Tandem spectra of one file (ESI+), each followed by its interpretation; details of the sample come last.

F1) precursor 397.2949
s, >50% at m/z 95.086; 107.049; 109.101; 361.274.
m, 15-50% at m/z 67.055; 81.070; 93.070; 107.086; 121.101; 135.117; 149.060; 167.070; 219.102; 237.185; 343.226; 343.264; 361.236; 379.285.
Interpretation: Ion formula C23H41O5+; adduct and structure open. (p = 1.00). tR 4.1 min.

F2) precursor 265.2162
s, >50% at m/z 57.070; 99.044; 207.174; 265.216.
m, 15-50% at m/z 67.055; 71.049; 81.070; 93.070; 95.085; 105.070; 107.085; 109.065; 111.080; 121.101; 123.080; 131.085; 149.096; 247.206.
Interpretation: Ion formula C17H29O2+; adduct and structure open. (p = 1.00). tR 4.1 min.

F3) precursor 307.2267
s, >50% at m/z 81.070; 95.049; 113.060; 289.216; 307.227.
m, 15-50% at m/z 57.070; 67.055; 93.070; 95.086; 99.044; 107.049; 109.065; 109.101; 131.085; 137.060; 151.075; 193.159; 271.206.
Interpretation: Ion formula C19H31O3+; adduct and structure open. (p = 1.00). tR 4.1 min.

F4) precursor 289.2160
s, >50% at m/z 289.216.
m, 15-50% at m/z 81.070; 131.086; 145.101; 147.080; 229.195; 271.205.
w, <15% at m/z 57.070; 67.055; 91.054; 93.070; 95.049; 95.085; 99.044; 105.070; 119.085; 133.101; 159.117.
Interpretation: Ion formula C19H29O2+; adduct and structure open. (p = 1.00) Possibly an in-source product of F3. tR 4.2 min.

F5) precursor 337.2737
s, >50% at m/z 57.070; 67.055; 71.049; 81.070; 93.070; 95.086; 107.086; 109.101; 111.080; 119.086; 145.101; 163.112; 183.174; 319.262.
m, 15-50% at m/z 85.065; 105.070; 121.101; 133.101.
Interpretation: Ion formula C21H37O3+; adduct and structure open. (p = 0.98). tR 4.2 min.

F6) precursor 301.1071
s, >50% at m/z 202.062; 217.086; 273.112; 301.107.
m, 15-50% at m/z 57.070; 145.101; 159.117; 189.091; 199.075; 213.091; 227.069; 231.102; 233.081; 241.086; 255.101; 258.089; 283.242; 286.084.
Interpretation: Ion formula C17H17O5+; adduct and structure open. (p = 1.00). tR 4.2 min.

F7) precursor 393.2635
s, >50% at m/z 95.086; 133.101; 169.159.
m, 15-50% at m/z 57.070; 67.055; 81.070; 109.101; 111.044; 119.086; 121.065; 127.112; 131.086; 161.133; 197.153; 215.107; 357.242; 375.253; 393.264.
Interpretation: Ion formula C23H37O5+; adduct and structure open. (p = 0.99). tR 4.2 min.

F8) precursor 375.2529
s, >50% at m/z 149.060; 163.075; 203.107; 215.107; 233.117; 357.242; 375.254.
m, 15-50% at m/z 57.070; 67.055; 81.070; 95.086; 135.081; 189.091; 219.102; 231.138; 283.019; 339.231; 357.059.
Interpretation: Ion formula C23H35O4+; adduct and structure open. (p = 0.99). tR 4.2 min.

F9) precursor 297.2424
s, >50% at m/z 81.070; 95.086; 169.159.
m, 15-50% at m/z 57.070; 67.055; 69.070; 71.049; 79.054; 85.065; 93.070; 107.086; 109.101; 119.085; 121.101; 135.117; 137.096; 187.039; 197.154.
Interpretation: Ion formula C18H33O3+; adduct and structure open. (p = 1.00). tR 4.2 min.

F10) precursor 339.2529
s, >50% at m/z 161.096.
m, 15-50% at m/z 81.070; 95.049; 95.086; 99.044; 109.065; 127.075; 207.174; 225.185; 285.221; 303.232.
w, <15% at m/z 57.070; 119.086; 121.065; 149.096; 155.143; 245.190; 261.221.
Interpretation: Likely formula C20H34O4 ([M+H]+, ion C20H35O4+). (p = 0.73). tR 4.2 min.
Candidates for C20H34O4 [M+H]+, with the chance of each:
- CCCCCCCC(=O)CCCC(=O)CCCC(=O)CCC(C)=O (in silico): 0.10
- something else: 0.90

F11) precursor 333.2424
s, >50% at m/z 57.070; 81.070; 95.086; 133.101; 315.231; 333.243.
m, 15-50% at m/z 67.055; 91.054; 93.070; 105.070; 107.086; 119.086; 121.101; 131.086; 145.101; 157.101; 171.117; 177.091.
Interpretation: Ion formula C21H33O3+; adduct and structure open. (p = 1.00). tR 4.2 min.

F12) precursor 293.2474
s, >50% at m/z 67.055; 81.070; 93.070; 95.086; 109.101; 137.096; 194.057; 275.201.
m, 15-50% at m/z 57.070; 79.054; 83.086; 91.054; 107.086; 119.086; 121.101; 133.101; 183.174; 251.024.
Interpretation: Ion formula C19H33O2+; adduct and structure open. This ion alone may not settle the call. (p = 0.97). tR 4.3 min.

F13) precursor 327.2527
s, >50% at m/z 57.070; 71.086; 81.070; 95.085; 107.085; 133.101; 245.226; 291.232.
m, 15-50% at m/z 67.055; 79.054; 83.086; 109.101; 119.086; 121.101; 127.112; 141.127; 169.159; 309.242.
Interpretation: Likely formula C19H34O4 ([M+H]+, ion C19H35O4+). (p = 0.78). tR 4.3 min.

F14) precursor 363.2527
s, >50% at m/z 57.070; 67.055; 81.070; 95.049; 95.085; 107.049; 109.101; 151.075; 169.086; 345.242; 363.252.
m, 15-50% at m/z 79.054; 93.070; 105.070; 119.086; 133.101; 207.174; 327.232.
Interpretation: Ion formula C22H35O4+; adduct and structure open. (p = 1.00). tR 4.3 min.

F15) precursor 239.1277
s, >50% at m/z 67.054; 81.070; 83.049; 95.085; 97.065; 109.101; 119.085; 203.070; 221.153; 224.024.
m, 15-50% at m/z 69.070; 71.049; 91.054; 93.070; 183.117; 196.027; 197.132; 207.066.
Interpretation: Ion formula C13H19O4+; adduct and structure open. (p = 0.96). tR 4.3 min.

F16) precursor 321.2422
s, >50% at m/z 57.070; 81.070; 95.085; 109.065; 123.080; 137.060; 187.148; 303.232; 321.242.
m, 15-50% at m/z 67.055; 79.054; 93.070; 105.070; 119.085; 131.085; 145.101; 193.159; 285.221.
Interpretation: Ion formula C20H33O3+; adduct and structure open. (p = 1.00). tR 4.3 min.

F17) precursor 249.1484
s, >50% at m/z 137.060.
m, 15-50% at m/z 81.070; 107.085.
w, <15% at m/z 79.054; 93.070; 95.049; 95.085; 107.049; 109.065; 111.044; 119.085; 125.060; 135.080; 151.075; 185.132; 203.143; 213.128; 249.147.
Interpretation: Likely formula C15H20O3 ([M+H]+, ion C15H21O3+). (p = 0.79). tR 4.3 min.

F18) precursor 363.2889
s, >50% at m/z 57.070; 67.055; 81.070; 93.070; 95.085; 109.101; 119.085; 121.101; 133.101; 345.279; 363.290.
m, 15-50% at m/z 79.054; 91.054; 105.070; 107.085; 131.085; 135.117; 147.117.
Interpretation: Ion formula C23H39O3+; adduct and structure open. (p = 0.97). tR 4.3 min.

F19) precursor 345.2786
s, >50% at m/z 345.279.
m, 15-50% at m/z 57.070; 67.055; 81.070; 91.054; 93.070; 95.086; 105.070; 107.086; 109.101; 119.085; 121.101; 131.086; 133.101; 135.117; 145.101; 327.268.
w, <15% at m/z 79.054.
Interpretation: Ion formula C23H37O2+; adduct and structure open. (p = 1.00) Co-elutes with F18, which gives this ion as a fragment: possibly formed in the source. tR 4.4 min.

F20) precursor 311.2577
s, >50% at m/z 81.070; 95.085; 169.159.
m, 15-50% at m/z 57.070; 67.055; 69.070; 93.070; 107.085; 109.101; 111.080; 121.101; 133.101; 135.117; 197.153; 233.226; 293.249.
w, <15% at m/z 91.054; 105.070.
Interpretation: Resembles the [M+H-H2O]+ spectrum of 8-hydroxy-8-(3-octyloxiran-2-yl)octanoic acid (CCCCCCCCC1OC1C(O)CCCCCCC(=O)O, m/z 297.2424); the precursor differs by +CH2. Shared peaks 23, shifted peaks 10. Ion formula C19H35O3+. Probably one more CH2 (methylated form or homolog); the site is not known. The link is tentative. tR 4.4 min.

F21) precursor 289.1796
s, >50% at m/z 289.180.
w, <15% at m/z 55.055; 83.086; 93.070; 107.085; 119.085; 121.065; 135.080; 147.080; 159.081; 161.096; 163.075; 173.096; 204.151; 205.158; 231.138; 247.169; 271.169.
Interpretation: Ion formula C18H25O3+; adduct and structure open. (p = 1.00). tR 4.4 min.

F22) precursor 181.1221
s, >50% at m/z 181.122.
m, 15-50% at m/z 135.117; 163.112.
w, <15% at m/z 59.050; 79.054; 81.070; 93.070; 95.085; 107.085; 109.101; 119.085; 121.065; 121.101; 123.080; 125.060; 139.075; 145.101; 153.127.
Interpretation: [M+H]+ of Dihydroactinidiolide (C11H16O2); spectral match. CC1(C)CCCC2(C)OC(=O)C=C12. tR 4.4 min.

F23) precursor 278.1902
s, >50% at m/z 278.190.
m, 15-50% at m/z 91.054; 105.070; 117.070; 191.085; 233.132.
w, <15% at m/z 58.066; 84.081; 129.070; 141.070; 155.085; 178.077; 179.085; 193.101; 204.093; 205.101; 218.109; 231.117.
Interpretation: [M+H]+, C20H23N, CN(C)CCC=C1c2ccccc2CCc2ccccc21, Amitriptyline [level 2]. tR 4.4 min.

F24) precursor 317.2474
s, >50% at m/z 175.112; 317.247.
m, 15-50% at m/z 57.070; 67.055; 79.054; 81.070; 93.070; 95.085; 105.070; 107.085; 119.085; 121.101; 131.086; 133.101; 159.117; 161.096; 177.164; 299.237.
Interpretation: Ion formula C21H33O2+; adduct and structure open. (p = 1.00). tR 4.5 min.
Candidates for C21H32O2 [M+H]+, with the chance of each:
- CCC1CCC2C3CCC4=CC(=O)CC(O)C4(C)C3CCC12C: 0.06
- 5beta-pregnan-3,20-dione, CC(=O)C1CCC2C3CCC4CC(=O)CCC4(C)C3CCC12C: 0.04
- Norboletone, CCC1(O)CCC2C3CCC4=CC(=O)CCC4C3CCC21CC: 0.03
- something else: 0.87

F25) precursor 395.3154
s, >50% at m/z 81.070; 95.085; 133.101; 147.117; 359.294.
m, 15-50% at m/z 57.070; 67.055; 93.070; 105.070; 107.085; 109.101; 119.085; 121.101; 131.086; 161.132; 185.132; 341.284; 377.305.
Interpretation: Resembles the [M+H-H2O]+ spectrum of FA 18:2;O3 (m/z 311.2217); the precursor differs by +C6H12. (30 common, 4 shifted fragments) That gives C24H43O4+. Most simply C6H12 more (longer chain), position undetermined. The formula is firmer than the structure. tR 4.5 min.

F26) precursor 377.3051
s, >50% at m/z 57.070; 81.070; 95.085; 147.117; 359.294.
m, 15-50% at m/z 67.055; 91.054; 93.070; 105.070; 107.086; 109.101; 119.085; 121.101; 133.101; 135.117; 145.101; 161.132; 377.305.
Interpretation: Ion formula C24H41O3+; adduct and structure open. (p = 1.00). tR 4.6 min.

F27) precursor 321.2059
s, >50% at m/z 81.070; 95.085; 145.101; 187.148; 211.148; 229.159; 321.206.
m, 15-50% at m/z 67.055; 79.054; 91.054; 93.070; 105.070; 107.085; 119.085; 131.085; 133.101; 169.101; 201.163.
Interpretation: Likely formula C19H28O4 ([M+H]+, ion C19H29O4+). (p = 0.78). tR 4.7 min.

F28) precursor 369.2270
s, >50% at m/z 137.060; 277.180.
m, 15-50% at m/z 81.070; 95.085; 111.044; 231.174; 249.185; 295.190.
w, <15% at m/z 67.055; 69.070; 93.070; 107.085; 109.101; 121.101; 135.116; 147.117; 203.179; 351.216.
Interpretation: Ion formula C20H33O6+; adduct and structure open. (p = 0.92). tR 4.7 min.

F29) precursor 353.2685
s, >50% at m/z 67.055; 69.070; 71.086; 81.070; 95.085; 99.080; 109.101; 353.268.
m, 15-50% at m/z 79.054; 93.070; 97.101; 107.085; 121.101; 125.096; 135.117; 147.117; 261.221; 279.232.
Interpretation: Ion formula C21H37O4+; adduct and structure open. (p = 1.00). tR 4.7 min.

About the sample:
Source given for the study: environmental samples
Acquired on: Q Exactive
Preparation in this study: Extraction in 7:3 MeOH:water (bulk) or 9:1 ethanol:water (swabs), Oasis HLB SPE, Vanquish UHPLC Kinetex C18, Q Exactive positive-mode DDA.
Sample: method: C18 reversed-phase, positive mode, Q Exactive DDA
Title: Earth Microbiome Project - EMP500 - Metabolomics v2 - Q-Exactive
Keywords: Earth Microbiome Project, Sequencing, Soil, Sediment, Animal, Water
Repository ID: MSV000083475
